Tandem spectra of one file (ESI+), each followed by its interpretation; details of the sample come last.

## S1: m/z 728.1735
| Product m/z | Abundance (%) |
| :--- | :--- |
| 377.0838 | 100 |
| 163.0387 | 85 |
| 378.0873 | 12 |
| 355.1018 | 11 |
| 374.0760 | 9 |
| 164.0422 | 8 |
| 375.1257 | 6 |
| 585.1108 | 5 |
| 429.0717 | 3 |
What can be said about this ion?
No annotation. It comes off at 129 s.

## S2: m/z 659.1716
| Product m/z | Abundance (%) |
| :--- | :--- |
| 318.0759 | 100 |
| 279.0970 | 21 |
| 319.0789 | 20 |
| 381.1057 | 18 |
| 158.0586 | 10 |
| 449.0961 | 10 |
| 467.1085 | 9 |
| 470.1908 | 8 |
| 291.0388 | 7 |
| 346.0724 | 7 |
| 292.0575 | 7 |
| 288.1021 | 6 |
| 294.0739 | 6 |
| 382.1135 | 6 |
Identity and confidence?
No confident match or formula. It comes off at 169 s.

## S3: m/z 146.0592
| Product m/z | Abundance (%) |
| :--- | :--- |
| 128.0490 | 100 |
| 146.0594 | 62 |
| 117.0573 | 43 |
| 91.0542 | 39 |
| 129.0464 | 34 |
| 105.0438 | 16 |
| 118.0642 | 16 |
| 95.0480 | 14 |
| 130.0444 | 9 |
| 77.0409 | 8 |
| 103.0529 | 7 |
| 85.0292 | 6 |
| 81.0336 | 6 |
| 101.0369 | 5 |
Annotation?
Ion formula C9H8NO+; adduct and structure open. May be an in-source fragment. It comes off at 35 s.
Assigned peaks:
81.0336 = C5H5O+ loss of C4H3N
91.0542 = C7H7+ loss of C2HNO
117.0573 = C8H7N+•
118.0642 = C8H8N+ loss of CO
128.0490 = C9H6N+ loss of H2O
146.0594 = C9H8NO+ (precursor)

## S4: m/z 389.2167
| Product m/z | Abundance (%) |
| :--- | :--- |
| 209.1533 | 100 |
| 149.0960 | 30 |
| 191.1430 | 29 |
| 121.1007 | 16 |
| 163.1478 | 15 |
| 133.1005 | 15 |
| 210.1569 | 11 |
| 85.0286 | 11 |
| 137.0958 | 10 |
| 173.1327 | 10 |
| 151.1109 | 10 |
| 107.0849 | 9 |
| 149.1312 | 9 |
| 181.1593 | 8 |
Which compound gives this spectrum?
C19H33O8+; most likely C19H32O8 as [M+H]+. No structure assigned. It comes off at 186 s.
Assigned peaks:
85.0286 = C4H5O2+
107.0849 = C8H11+
121.1007 = C9H13+
133.1005 = C10H13+
137.0958 = C9H13O+
149.0960 = C10H13O+
149.1312 = C11H17+
151.1109 = C10H15O+
163.1478 = C12H19+
173.1327 = C13H17+
181.1593 = C12H21O+
191.1430 = C13H19O+
209.1533 = C13H21O2+

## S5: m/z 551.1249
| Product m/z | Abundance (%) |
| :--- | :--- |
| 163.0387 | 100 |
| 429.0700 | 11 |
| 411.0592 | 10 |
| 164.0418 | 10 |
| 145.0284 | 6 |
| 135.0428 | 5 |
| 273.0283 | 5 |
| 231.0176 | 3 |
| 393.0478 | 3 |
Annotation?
No annotation. It comes off at 127 s.

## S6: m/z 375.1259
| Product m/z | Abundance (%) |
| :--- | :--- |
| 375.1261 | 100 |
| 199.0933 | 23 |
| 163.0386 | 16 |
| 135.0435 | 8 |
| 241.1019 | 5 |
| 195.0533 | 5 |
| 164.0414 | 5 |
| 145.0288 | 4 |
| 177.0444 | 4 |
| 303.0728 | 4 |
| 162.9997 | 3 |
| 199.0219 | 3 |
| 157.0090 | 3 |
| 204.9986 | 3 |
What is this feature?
C14H24NaO10+; most likely C14H24O10 as [M+Na]+. No structure assigned. It comes off at 156 s.
Assigned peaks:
135.0435 = C8H7O2+
145.0288 = C9H5O2+
163.0386 = C9H7O3+
199.0219 = C6H8NaO6+
199.0933 = C8H16NaO4+
375.1261 = C14H24NaO10+ (precursor)

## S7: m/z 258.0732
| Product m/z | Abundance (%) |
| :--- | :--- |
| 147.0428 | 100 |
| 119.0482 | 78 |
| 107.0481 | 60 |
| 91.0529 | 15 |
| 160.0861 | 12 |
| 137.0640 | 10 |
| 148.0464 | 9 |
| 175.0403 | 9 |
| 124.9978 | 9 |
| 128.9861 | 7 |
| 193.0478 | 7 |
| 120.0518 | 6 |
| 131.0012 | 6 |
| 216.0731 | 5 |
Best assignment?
Ion formula C12H13NNaO4+; adduct and structure open. This ion alone may not settle the call. It comes off at 38 s.
Assigned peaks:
107.0481 = C7H7O+
119.0482 = C8H7O+
147.0428 = C9H7O2+

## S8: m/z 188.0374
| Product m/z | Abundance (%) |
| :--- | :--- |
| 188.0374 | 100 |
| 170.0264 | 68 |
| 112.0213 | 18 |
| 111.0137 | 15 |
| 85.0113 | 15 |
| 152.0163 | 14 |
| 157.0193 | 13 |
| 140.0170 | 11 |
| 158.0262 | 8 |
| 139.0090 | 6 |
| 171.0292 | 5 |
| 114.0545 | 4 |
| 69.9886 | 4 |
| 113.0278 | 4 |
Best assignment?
C7H10NO3S+; most likely C7H9NO3S as [M+H]+. No structure assigned. It comes off at 33 s.
Assigned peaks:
85.0113 = C4H5S+
111.0137 = C5H5NS+•
112.0213 = C5H6NS+ loss of C2H4O3
114.0545 = C5H8NO2+ loss of C2H2OS
140.0170 = C6H6NOS+ loss of CH4O2
152.0163 = C7H6NOS+ loss of 2 H2O
157.0193 = C6H7NO2S+•
158.0262 = C6H8NO2S+ loss of CH2O
170.0264 = C7H8NO2S+ loss of H2O
188.0374 = C7H10NO3S+ (precursor)
Ranked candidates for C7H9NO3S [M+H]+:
5-(2-hydroxyethyl)-4-methyl-1,3-thiazole-2-carboxylic acid, Cc1nc(C(=O)O)sc1CCO, p=18%
Nc1sc(CCO)cc1C(=O)O (in silico), p=3%
other, p=79%

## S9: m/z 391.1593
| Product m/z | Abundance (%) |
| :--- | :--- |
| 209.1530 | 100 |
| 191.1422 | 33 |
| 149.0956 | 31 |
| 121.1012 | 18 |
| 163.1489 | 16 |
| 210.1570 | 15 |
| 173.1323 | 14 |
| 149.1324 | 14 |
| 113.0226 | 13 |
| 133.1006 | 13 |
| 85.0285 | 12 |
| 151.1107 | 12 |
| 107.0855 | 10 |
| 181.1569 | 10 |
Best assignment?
Level 4: C17H26O10 | [M+H]+. It comes off at 184 s.
Assigned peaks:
85.0285 = C4H5O2+
107.0855 = C8H11+
113.0226 = C5H5O3+
121.1012 = C9H13+
133.1006 = C10H13+
149.0956 = C10H13O+
149.1324 = C11H17+
151.1107 = C10H15O+
173.1323 = C13H17+
191.1422 = C13H19O+
209.1530 = C13H21O2+

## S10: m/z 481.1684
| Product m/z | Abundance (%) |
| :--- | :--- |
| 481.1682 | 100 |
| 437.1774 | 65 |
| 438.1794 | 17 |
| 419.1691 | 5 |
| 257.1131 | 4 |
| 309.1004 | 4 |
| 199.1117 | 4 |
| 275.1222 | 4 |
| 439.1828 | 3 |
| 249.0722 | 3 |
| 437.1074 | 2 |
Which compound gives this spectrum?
C21H30NaO11+; most likely C21H30O11 as [M+Na]+. No structure assigned. This ion alone may not settle the call. It comes off at 113 s.
Assigned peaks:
199.1117 = C14H15O+
257.1131 = C14H18NaO3+
437.1774 = C20H30NaO9+ loss of CO2
481.1682 = C21H30NaO11+ (precursor)

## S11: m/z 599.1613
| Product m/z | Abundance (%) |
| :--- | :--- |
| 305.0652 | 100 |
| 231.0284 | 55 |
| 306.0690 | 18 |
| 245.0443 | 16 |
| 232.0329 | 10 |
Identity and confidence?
Ion formula C26H31O16+; adduct and structure open. It comes off at 154 s.
Assigned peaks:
231.0284 = C12H7O5+
245.0443 = C13H9O5+
305.0652 = C15H13O7+

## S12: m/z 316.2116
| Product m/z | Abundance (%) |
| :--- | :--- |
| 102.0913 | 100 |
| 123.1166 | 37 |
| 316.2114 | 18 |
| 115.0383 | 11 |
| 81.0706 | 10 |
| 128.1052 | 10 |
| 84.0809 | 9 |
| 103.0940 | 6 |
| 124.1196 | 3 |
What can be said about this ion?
C16H30NO5+; most likely C16H29NO5 as [M+H]+. No structure assigned. Likely class: Fatty Acyls. It comes off at 140 s.
Assigned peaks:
81.0706 = C6H9+
84.0809 = C5H10N+
102.0913 = C5H12NO+
115.0383 = C5H7O3+
123.1166 = C9H15+
316.2114 = C16H30NO5+ (precursor)
Ranked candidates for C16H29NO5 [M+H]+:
COC(=O)CCC(=O)OCCN1C(C)(C)CC(O)CC1(C)C, p=11%
CC1(C)CC(OC(=O)CCCC(=O)O)CC(C)(C)N1CCO (in silico), p=3%
COC(=O)CCC(=O)OC1CC(C)(C)N(CCO)C(C)(C)C1 (in silico), p=3%
other, p=83%

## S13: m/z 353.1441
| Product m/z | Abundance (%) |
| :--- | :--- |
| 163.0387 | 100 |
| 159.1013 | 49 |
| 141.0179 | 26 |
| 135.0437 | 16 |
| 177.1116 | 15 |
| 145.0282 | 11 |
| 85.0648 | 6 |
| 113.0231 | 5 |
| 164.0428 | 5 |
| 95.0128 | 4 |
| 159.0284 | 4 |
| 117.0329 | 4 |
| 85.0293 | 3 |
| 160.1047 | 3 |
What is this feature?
C14H25O10+; most likely C14H24O10 as [M+H]+. No structure assigned. It comes off at 156 s.
Assigned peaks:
85.0648 = C5H9O+
95.0128 = C5H3O2+
113.0231 = C5H5O3+
135.0437 = C8H7O2+
141.0179 = C6H5O4+
145.0282 = C9H5O2+
159.0284 = C6H7O5+
159.1013 = C8H15O3+
163.0387 = C9H7O3+
177.1116 = C8H17O4+

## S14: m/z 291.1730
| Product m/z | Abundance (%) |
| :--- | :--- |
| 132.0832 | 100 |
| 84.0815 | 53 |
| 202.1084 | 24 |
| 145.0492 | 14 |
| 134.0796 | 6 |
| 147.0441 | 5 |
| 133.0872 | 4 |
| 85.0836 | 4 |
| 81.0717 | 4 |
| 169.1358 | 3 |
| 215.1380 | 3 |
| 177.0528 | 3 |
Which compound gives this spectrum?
Unknown. It comes off at 150 s.

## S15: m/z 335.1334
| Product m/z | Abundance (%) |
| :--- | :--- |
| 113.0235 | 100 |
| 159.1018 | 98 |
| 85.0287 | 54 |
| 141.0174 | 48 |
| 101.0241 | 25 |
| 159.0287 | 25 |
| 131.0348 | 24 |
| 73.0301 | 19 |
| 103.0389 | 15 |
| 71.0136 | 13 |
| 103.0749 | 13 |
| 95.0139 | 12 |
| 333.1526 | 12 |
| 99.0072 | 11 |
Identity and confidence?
Ion formula C14H23O9+; adduct and structure open. It comes off at 155 s.
Assigned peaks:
71.0136 = C3H3O2+
85.0287 = C4H5O2+
99.0072 = C4H3O3+
101.0241 = C4H5O3+
103.0389 = C4H7O3+
103.0749 = C5H11O2+
113.0235 = C5H5O3+
141.0174 = C6H5O4+
159.0287 = C6H7O5+
159.1018 = C8H15O3+

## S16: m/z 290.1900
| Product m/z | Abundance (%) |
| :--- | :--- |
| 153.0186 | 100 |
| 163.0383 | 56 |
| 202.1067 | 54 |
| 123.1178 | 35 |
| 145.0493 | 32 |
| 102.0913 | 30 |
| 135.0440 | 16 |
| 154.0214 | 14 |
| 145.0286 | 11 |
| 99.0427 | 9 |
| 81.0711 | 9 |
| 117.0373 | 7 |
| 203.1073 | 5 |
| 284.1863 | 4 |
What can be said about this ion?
No confident match or formula. It comes off at 177 s.

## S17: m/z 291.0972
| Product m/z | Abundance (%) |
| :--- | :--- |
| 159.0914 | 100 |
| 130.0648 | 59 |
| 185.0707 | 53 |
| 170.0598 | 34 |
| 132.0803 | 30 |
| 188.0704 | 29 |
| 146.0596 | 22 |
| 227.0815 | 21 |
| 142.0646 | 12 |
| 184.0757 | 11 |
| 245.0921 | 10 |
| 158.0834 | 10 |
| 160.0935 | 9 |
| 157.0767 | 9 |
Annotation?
Ion formula C14H15N2O5+; adduct and structure open. Likely class: Carboxylic acids and derivatives. It comes off at 187 s.
Assigned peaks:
130.0648 = C9H8N+
132.0803 = C9H10N+
142.0646 = C10H8N+
146.0596 = C9H8NO+
158.0834 = C10H10N2+•
159.0914 = C10H11N2+
170.0598 = C11H8NO+
184.0757 = C12H10NO+
185.0707 = C11H9N2O+
188.0704 = C11H10NO2+
227.0815 = C13H11N2O2+ loss of CH2O2 + H2O
245.0921 = C13H13N2O3+ loss of CH2O2

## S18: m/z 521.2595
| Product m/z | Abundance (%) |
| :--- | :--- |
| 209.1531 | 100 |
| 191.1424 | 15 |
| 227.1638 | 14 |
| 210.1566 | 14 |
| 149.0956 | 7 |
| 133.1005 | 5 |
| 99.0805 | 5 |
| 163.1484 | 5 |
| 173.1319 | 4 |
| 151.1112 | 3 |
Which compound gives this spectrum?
Ion formula C24H41O12+; adduct and structure open. It comes off at 186 s.
Assigned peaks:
99.0805 = C6H11O+
133.1005 = C10H13+
149.0956 = C10H13O+
163.1484 = C12H19+
191.1424 = C13H19O+
209.1531 = C13H21O2+
227.1638 = C13H23O3+

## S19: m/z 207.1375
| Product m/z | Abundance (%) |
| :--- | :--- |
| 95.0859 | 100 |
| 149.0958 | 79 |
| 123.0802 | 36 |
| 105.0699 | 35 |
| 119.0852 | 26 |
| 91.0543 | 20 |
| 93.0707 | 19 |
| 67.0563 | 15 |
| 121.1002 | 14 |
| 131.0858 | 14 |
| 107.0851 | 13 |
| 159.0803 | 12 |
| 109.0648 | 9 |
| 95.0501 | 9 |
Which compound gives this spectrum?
Ion formula C13H19O2+; adduct and structure open. It comes off at 170 s.
Assigned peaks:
91.0543 = C7H7+
95.0859 = C7H11+
105.0699 = C8H9+
107.0851 = C8H11+
109.0648 = C7H9O+ loss of C6H10O
119.0852 = C9H11+ loss of C4H8O2
121.1002 = C9H13+ loss of C4H6O2
123.0802 = C8H11O+ loss of C5H8O
131.0858 = C10H11+ loss of C3H8O2
149.0958 = C10H13O+ loss of C3H6O
159.0803 = C11H11O+ loss of C2H8O

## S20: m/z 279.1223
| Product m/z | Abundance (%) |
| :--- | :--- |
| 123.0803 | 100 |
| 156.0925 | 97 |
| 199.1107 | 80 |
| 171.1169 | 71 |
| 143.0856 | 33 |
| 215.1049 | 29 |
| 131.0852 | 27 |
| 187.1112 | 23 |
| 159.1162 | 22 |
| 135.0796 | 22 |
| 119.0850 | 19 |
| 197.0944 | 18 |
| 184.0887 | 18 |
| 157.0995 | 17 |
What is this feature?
C15H19O5+; most likely C15H18O5 as [M+H]+. No structure assigned. It comes off at 113 s.
Assigned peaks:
119.0850 = C9H11+
123.0803 = C8H11O+
131.0852 = C10H11+
135.0796 = C9H11O+
143.0856 = C11H11+
156.0925 = C12H12+•
159.1162 = C12H15+
171.1169 = C13H15+
184.0887 = C13H12O+•
187.1112 = C13H15O+ loss of C2H4O4
199.1107 = C14H15O+ loss of CH4O4

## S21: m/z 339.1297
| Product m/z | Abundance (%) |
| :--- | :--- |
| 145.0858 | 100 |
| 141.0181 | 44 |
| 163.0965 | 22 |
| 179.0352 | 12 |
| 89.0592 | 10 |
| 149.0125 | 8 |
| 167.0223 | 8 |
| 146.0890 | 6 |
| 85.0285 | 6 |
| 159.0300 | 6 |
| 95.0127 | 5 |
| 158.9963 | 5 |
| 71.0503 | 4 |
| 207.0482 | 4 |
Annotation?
C13H23O10+; most likely C13H22O10 as [M+H]+. No structure assigned. It comes off at 78 s.
Assigned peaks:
85.0285 = C4H5O2+
89.0592 = C4H9O2+
95.0127 = C5H3O2+
141.0181 = C6H5O4+
145.0858 = C7H13O3+
163.0965 = C7H15O4+

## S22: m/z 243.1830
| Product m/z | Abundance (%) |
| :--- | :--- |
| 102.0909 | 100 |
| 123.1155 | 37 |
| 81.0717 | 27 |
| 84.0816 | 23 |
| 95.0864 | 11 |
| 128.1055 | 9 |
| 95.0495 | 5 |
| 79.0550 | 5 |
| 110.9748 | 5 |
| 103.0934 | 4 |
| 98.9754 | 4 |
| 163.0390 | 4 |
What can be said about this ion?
Unassigned. It comes off at 110 s.

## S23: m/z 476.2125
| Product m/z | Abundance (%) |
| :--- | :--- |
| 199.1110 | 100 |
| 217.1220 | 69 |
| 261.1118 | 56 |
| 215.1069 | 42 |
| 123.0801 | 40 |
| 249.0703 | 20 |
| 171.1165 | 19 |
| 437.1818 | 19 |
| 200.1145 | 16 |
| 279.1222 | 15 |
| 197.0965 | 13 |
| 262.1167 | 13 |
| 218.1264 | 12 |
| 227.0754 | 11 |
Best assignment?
C21H34NO11+; most likely C21H30O11 as [M+NH4]+. No structure assigned. It comes off at 115 s.
Assigned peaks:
123.0801 = C8H11O+
171.1165 = C13H15+
197.0965 = C14H13O+
199.1110 = C14H15O+
215.1069 = C14H15O2+
217.1220 = C14H17O2+
227.0754 = C7H15O8+
261.1118 = C15H17O4+
279.1222 = C15H19O5+
Ranked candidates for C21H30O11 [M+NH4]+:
CC(C=CC1(O)C2(C)CC(OC3OC(CO)C(O)C(O)C3O)CC1(C)C(=O)O2)=CC(=O)O, p=20%
CC1C(OC2OC(CO)C(O)C(O)C2O)CCC2(C)C(O)c3ccoc3C(O)(C(=O)O)C12, p=15%
CC(C=CC1(O)C2(C)CC(OCC3OC(O)C(O)C(O)C3O)CC1(C)C(=O)O2)=CC(=O)O, p=14%
other, p=51%

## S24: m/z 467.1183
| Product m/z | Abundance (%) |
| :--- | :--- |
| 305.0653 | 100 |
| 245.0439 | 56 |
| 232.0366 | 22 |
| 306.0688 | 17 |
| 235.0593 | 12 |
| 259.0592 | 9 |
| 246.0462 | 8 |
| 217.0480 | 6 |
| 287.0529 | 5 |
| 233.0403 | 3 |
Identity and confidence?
C21H23O12+; most likely C21H22O12 as [M+H]+. No structure assigned. It comes off at 156 s.
Assigned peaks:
217.0480 = C12H9O4+
232.0366 = C12H8O5+•
235.0593 = C12H11O5+
245.0439 = C13H9O5+
259.0592 = C14H11O5+
305.0653 = C15H13O7+

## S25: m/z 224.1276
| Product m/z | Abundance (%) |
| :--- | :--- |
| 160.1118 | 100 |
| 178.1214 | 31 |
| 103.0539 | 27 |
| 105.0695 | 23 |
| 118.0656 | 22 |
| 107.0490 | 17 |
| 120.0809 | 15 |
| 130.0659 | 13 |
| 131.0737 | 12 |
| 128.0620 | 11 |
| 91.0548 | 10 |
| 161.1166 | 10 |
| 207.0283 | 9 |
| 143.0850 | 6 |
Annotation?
Ion formula C12H18NO3+; adduct and structure open. Likely class: Carboxylic acids and derivatives. It comes off at 48 s.
Assigned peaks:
91.0548 = C7H7+
103.0539 = C8H7+
105.0695 = C8H9+
107.0490 = C7H7O+
118.0656 = C8H8N+
120.0809 = C8H10N+
128.0620 = C10H8+•
131.0737 = C9H9N+•
143.0850 = C11H11+ loss of CH7NO3
160.1118 = C11H14N+ loss of CH2O2 + H2O
178.1214 = C11H16NO+ loss of CH2O2

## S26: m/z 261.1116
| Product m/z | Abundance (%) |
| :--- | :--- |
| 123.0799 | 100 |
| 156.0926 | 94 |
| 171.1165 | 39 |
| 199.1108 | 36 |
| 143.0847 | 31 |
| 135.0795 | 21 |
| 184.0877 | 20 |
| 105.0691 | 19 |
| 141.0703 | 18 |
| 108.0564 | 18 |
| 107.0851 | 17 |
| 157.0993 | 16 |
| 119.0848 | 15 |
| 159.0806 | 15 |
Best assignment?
Ion formula C15H17O4+; adduct and structure open. Possibly an in-source product of S23. It comes off at 113 s.
Assigned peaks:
105.0691 = C8H9+
107.0851 = C8H11+
108.0564 = C7H8O+•
119.0848 = C9H11+
123.0799 = C8H11O+
135.0795 = C9H11O+
141.0703 = C11H9+
143.0847 = C11H11+
156.0926 = C12H12+•
159.0806 = C11H11O+
171.1165 = C13H15+ loss of C2H2O4
184.0877 = C13H12O+•
199.1108 = C14H15O+ loss of CH2O3

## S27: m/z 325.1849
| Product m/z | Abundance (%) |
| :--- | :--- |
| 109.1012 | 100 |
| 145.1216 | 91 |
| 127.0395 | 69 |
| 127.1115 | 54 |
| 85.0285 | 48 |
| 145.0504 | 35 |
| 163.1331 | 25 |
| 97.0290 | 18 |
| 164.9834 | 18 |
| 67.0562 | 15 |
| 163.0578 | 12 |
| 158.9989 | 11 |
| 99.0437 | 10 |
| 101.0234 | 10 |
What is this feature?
Ion formula C14H29O8+; adduct and structure open. It comes off at 51 s.
Assigned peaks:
85.0285 = C4H5O2+
97.0290 = C5H5O2+
99.0437 = C5H7O2+
101.0234 = C4H5O3+
109.1012 = C8H13+
127.0395 = C6H7O3+
127.1115 = C8H15O+
145.1216 = C8H17O2+
163.1331 = C8H19O3+
Ranked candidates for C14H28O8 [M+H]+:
CC(CO)C(CCO)CCOC1OC(CO)C(O)C(O)C1O, p=10%
CC(O)C(CCOC1OC(CO)C(O)C(O)C1O)C(C)(C)O, p=5%
other, p=85%

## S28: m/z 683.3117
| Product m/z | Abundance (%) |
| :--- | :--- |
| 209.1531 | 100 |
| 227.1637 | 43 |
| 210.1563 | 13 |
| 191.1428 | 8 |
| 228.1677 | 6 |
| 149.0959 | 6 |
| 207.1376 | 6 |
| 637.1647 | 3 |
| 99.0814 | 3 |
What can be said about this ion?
C30H51O17+; most likely C30H50O17 as [M+H]+. No structure assigned. It comes off at 167 s.
Assigned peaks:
149.0959 = C10H13O+
191.1428 = C13H19O+
207.1376 = C13H19O2+
209.1531 = C13H21O2+
227.1637 = C13H23O3+

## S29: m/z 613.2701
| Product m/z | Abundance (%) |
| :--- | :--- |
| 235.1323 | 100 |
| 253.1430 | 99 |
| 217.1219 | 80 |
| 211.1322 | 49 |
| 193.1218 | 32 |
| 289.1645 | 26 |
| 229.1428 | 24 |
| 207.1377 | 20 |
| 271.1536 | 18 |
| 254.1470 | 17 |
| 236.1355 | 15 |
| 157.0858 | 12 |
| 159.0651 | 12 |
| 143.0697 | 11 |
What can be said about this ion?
Ion formula C26H45O16+; adduct and structure open. Likely class: Fatty Acyls. It comes off at 184 s.
Assigned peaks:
143.0697 = C7H11O3+
157.0858 = C8H13O3+
159.0651 = C7H11O4+
193.1218 = C12H17O2+
207.1377 = C13H19O2+
211.1322 = C12H19O3+
217.1219 = C14H17O2+
229.1428 = C12H21O4+
235.1323 = C14H19O3+
253.1430 = C14H21O4+
271.1536 = C14H23O5+
289.1645 = C14H25O6+

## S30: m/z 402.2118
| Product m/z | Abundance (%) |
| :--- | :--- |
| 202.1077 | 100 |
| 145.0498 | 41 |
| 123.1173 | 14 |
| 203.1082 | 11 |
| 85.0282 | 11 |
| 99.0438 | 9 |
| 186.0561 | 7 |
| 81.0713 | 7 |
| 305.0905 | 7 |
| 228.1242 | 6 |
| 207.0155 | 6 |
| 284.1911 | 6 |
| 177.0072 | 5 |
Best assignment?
C19H32NO8+; most likely C19H31NO8 as [M+H]+. No structure assigned. Likely class: Carboxylic acids and derivatives. It comes off at 141 s.
Assigned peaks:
85.0282 = C4H5O2+
99.0438 = C5H7O2+
123.1173 = C9H15+
145.0498 = C6H9O4+
202.1077 = C9H16NO4+
Ranked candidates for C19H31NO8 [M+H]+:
CC1(C)CC(OC(=O)CCC(=O)O)CC(C)(C)N1CCOC(=O)CCC(=O)O (in silico), p=22%
other, p=78%

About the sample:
Source given for the study: food metagenome
Acquired on: maXis
Run details: material: supernatant from fermenting juice; time: day 2 of fermentation; extract: methanol; latitude and longitude as deposited: 33.07 N, 116.59 W; strain: apple variety Fuji; method: C18 reverse phase, positive ESI, maXis Impact HD
Title: GFOP - Food - Plate1-26;28
Repository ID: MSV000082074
